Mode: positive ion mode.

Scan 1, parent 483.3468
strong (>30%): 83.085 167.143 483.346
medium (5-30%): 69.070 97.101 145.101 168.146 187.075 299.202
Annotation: Best ion formula, uncertain: C31H47O4+. It comes off at 17.4 min.
Peaks:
- 69.070 C5H9+
- 83.085 C6H11+
- 97.101 C7H13+
- 145.101 C11H13+
- 167.143 C11H19O+
- 187.075 C12H11O2+
- 483.346 C31H47O4+ (precursor)

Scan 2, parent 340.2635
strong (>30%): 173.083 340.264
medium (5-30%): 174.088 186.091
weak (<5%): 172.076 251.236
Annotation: Likely formula C23H33NO ([M+H]+, ion C23H34NO+). It comes off at 14.2 min.
Peaks:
- 172.076 C11H10NO+
- 173.083 C11H11NO+•
- 186.091 C12H12NO+
- 251.236 C17H31O+ (C6H3N lost)
- 340.264 C23H34NO+ (precursor)
Structure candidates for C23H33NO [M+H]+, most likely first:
- 1-methyl-2-[(Z)-tridec-3-enyl]quinolin-4-one, CCCCCCCCCC=CCCc1cc(=O)c2ccccc2n1C: 0.30
- CCCCCCCCCCC=CCc1[nH]c2ccccc2c(=O)c1C (in silico): 0.06
- 1-methyl-8-[(E)-tridec-2-enyl]quinolin-4-one, CCCCCCCCCCC=CCc1cccc2c(=O)ccn(C)c12: 0.05
- none of these: 0.59

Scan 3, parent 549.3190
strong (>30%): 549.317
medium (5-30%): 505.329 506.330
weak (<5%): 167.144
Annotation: Likely formula C32H46O6 ([M+Na]+, ion C32H46NaO6+). It comes off at 15.6 min.
Peaks:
- 167.144 C11H19O+
- 505.329 C31H46NaO4+ (CO2 lost)
- 549.317 C32H46NaO6+ (precursor)

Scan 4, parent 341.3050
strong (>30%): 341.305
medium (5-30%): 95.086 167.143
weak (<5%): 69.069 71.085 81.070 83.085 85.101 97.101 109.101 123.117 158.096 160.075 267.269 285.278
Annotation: Composition C21H41O3+; not identified further. It comes off at 16.3 min.
Peaks:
- 69.069 C5H9+
- 71.085 C5H11+
- 81.070 C6H9+
- 83.085 C6H11+
- 85.101 C6H13+
- 95.086 C7H11+
- 97.101 C7H13+
- 109.101 C8H13+
- 123.117 C9H15+
- 167.143 C11H19O+
- 267.269 C18H35O+ (C3H6O2 lost)
- 285.278 C18H37O2+ (C3H4O lost)
- 341.305 C21H41O3+ (precursor)

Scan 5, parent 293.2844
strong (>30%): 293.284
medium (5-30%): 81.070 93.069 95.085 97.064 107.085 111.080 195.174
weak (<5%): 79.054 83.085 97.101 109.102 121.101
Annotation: Composition C20H37O+; not identified further. It comes off at 18.4 min.
Peaks:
- 79.054 C6H7+
- 81.070 C6H9+
- 83.085 C6H11+
- 93.069 C7H9+
- 95.085 C7H11+
- 97.064 C6H9O+
- 97.101 C7H13+
- 107.085 C8H11+
- 109.102 C8H13+
- 111.080 C7H11O+
- 121.101 C9H13+
- 195.174 C13H23O+ (C7H14 lost)
- 293.284 C20H37O+ (precursor)

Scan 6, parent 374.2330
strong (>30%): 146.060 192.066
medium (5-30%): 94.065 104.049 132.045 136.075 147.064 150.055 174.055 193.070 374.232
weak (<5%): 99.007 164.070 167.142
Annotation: Best ion formula, uncertain: C22H32NO4+. This ion alone may not settle the call. It comes off at 13.1 min.
Peaks:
- 94.065 C6H8N+
- 99.007 C4H3O3+
- 104.049 C7H6N+
- 132.045 C8H6NO+
- 136.075 C8H10NO+
- 146.060 C9H8NO+
- 150.055 C8H8NO2+
- 174.055 C10H8NO2+
- 192.066 C10H10NO3+
- 374.232 C22H32NO4+ (precursor)

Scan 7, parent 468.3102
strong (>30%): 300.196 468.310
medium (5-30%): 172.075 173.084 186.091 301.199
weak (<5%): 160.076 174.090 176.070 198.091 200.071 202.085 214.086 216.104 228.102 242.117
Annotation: Unassigned. It comes off at 15.1 min.

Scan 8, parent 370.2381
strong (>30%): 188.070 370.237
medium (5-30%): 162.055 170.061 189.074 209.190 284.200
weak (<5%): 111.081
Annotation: Best formula C23H31NO3 as [M+H]+; not identified further. It comes off at 13.3 min.
Peaks:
- 162.055 C9H8NO2+
- 170.061 C11H8NO+
- 188.070 C11H10NO2+
- 209.190 C14H25O+
- 284.200 C19H26NO+ (C4H6O2 lost)
- 370.237 C23H32NO3+ (precursor)

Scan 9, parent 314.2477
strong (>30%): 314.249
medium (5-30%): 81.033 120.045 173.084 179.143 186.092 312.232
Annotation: Likely formula C21H31NO ([M+H]+, ion C21H32NO+). Likely class: Quinolines and derivatives. It comes off at 13.5 min.
Peaks:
- 81.033 C5H5O+
- 120.045 C7H6NO+
- 173.084 C11H11NO+•
- 179.143 C12H19O+
- 186.092 C12H12NO+
- 314.249 C21H32NO+ (precursor)
Structure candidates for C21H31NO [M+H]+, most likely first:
- 3-methyl-2-undecyl-1H-quinolin-4-one, CCCCCCCCCCCc1[nH]c2ccccc2c(=O)c1C: 0.42
- 1-methyl-2-undecylquinolin-4-one, CCCCCCCCCCCc1cc(=O)c2ccccc2n1C: 0.11
- 2-dodecan-2-yl-1H-quinolin-4-one, CCCCCCCCCCC(C)c1cc(=O)c2ccccc2[nH]1: 0.05
- 2-methyl-3-undecyl-1H-quinolin-4-one, CCCCCCCCCCCc1c(C)[nH]c2ccccc2c1=O: 0.04
- 2-Dodecyl-1H-quinolin-4-one, CCCCCCCCCCCCc1cc(=O)c2ccccc2[nH]1: 0.04
- none of these: 0.34

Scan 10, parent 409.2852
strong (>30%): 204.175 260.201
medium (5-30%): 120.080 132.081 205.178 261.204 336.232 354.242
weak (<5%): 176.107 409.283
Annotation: Likely formula C26H36N2O2 ([M+H]+, ion C26H37N2O2+). It comes off at 17.9 min.
Peaks:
- 120.080 C8H10N+
- 132.081 C9H10N+
- 176.107 C11H14NO+
- 204.175 C14H22N+
- 260.201 C17H26NO+
- 336.232 C23H30NO+ (C3H7NO lost)
- 354.242 C23H32NO2+ (C3H5N lost)
- 409.283 C26H37N2O2+ (precursor)

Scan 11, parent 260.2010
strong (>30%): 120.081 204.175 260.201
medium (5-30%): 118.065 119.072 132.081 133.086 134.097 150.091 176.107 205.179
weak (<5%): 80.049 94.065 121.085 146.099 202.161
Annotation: Composition C17H26NO+; not identified further. It comes off at 17.6 min.
Peaks:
- 80.049 C5H6N+
- 94.065 C6H8N+
- 118.065 C8H8N+
- 120.081 C8H10N+
- 132.081 C9H10N+
- 134.097 C9H12N+
- 150.091 C9H12NO+
- 176.107 C11H14NO+ (C6H12 lost)
- 204.175 C14H22N+ (C3H4O lost)
- 260.201 C17H26NO+ (precursor)

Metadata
Species: Burkholderia thailandensis
Instrument: impact II
Sample metadata: material: bacterial culture extract
